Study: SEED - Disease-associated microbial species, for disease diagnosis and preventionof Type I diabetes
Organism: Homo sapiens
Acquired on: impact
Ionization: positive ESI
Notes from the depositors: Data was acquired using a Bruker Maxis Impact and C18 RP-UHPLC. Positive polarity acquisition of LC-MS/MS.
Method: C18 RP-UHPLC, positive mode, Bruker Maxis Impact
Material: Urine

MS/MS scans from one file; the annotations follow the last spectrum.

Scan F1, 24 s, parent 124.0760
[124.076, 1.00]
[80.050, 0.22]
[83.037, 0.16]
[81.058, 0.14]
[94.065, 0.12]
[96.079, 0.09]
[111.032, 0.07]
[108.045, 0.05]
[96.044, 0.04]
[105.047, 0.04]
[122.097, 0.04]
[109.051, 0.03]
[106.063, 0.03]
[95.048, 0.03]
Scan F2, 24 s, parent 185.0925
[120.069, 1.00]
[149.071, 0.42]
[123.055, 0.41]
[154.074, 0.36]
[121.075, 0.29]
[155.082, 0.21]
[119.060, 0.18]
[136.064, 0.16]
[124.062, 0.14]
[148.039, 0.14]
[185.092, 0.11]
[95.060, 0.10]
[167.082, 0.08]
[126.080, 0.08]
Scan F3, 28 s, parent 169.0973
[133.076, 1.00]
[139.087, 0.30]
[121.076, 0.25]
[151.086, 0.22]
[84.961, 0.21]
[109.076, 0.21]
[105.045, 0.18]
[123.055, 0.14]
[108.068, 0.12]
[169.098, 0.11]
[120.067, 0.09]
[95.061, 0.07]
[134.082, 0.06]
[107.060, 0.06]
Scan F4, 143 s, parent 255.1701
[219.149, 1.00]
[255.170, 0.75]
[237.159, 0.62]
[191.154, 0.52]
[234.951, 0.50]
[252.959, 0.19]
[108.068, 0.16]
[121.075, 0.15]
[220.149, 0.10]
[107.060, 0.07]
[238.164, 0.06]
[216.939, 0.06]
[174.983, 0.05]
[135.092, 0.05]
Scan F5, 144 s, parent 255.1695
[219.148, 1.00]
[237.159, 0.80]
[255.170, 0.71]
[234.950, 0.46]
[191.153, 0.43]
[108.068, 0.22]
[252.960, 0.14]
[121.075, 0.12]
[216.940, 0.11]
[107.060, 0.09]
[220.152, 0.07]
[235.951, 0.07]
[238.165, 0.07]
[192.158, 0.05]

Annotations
F1 (124.0760): Likely formula C7H9NO ([M+H]+, ion C7H10NO+). Class: Pyridines and derivatives.
Assigned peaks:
  m/z 124.076 C7H10NO+ precursor
  m/z 108.045 C6H6NO+
  m/z 96.079 C6H10N+
  m/z 96.044 C5H6NO+
  m/z 95.048 C6H7O+
  m/z 94.065 C6H8N+
  m/z 80.050 C5H6N+
F2 (185.0925): Likely formula C8H12N2O3 ([M+H]+, ion C8H13N2O3+).
Assigned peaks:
  m/z 185.092 C8H13N2O3+ precursor
  m/z 167.082 C8H11N2O2+
  m/z 155.082 C7H11N2O2+
  m/z 149.071 C8H9N2O+
  m/z 123.055 C6H7N2O+
  m/z 121.075 C7H9N2+
  m/z 119.060 C7H7N2+
  m/z 95.060 C5H7N2+
F3 (169.0973): Likely formula C8H12N2O2 ([M+H]+, ion C8H13N2O2+).
Chance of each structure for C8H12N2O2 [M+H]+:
  2-[5-(2-hydroxyethyl)pyrazin-2-yl]ethanol, OCCc1cnc(CCO)cn1, p=42%
  2-[6-(2-hydroxyethyl)pyrazin-2-yl]ethanol, OCCc1cncc(CCO)n1, p=24%
  2-[3-(2-hydroxyethyl)pyrazin-2-yl]ethanol, OCCc1nccnc1CCO, p=7%
  other, p=27%
Assigned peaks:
  m/z 169.098 C8H13N2O2+ precursor
  m/z 151.086 C8H11N2O+
  m/z 139.087 C7H11N2O+
  m/z 133.076 C8H9N2+
  m/z 123.055 C6H7N2O+
  m/z 121.076 C7H9N2+
  m/z 109.076 C6H9N2+
  m/z 107.060 C6H7N2+
  m/z 105.045 C6H5N2+
  m/z 95.061 C5H7N2+
F4 (255.1701): Likely formula C13H22N2O3 ([M+H]+, ion C13H23N2O3+).
Assigned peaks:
  m/z 255.170 C13H23N2O3+ precursor
  m/z 237.159 C13H21N2O2+
  m/z 219.149 C13H19N2O+
  m/z 191.154 C12H19N2+
  m/z 135.092 C8H11N2+
  m/z 121.075 C7H9N2+
  m/z 107.060 C6H7N2+
F5 (255.1695): Likely formula C13H22N2O3 ([M+H]+, ion C13H23N2O3+). Class: Hydroxy acids and derivatives.
Assigned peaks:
  m/z 255.170 C13H23N2O3+ precursor
  m/z 237.159 C13H21N2O2+
  m/z 219.148 C13H19N2O+
  m/z 191.153 C12H19N2+
  m/z 121.075 C7H9N2+
  m/z 107.060 C6H7N2+
